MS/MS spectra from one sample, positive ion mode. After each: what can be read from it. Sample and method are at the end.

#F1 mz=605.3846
89.0604 8
121.0649 2
133.0835 3
177.1110 4
226.1335 3
252.1555 2
267.1733 5 C19H23O+
285.1837 25 C19H25O2+
286.1942 2
303.1943 100 C19H27O3+
304.1984 25
305.2052 2
Interpretation: Composition C38H53O6+; not identified further. Estimated probability 0.97. Elutes at 230 s.

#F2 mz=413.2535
81.0669 5
91.0540 8 C7H7+
103.0498 5
105.0685 6
119.0586 4
119.0848 23 C9H11+
121.0984 5
133.0994 6
147.1143 4
159.1140 4
175.1477 100 C13H19+
176.1533 15
199.0430 4
215.1782 9 C16H23+
231.1731 6 C16H23O+
233.1872 7
293.2119 5 C18H29O3+
295.1976 5
351.2177 6 C20H31O5+ (loss of C2H6O2)
352.1811 4
387.3772 5
411.2000 6
Interpretation: Composition C22H37O7+; not identified further. Estimated probability 0.93. Elutes at 323 s.

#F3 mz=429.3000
97.0643 7 C6H9O+
113.0608 9
121.1009 4 C9H13+
145.1014 8 C11H13+
147.1215 5
157.1042 5
159.1174 5 C12H15+
173.1327 25 C13H17+
175.1151 6
175.1447 5
209.1329 7 C16H17+
269.1898 63 C19H25O+
270.1931 8
271.2061 29 C19H27O+
272.2116 4
299.2382 5 C21H31O+
353.2481 15 C24H33O2+ (loss of C3H8O2)
381.2759 7 C26H37O2+ (loss of CH4O2)
393.2786 4 C27H37O2+ (loss of 2 H2O)
411.2883 19 C27H39O3+ (loss of H2O)
413.3041 22
429.2995 100 C27H41O4+ precursor
Interpretation: Best ion formula, uncertain: C27H41O4+. Estimated probability 0.77. Elutes at 362 s.

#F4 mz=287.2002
83.0486 3 C5H7O+
84.0816 2
88.0738 2
93.0713 2
97.0651 32 C6H9O+
109.0645 12 C7H9O+
109.1069 2
121.0639 2 C8H9O+
123.0802 2 C8H11O+
131.0867 2
133.1041 5
154.0700 2
173.1305 3
183.1176 2 C14H15+
206.1299 2
211.1465 3 C16H19+ (loss of C3H8O2)
227.1499 2
227.1794 2 C17H23+ (loss of C2H4O2)
229.1713 2
251.1801 3 C19H23+ (loss of 2 H2O)
269.1868 9
287.2019 100 C19H27O2+ precursor
Interpretation: Composition C19H27O2+; not identified further. Estimated probability 1.00. Elutes at 283 s.
Candidates, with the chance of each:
  4-Androstene-3,17-dione, CC12CCC3C(CCC4=CC(=O)CCC43C)C1CCC2=O as [M+H]+, p=0.25
  6beta-hydroxytestosterone, CC12CCC(=O)C=C1C(O)CC1C2CCC2(C)C(O)CCC12 as [M+H-H2O]+, p=0.08
  11beta,17beta-dihydroxyandrost-4-ene-3-one, CC12CCC(=O)C=C1CCC1C2C(O)CC2(C)C(O)CCC12 as [M+H-H2O]+, p=0.06
  not listed, p=0.61

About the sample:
Organism: Homo sapiens
Acquired on: maXis
Study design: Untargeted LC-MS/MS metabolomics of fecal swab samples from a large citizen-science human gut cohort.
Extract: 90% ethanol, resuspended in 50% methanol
Clinical group: unhealthy (not otherwise specified)
Material: feces
Project: AmericanGut3K dataset
Tags: Fecal
Accession: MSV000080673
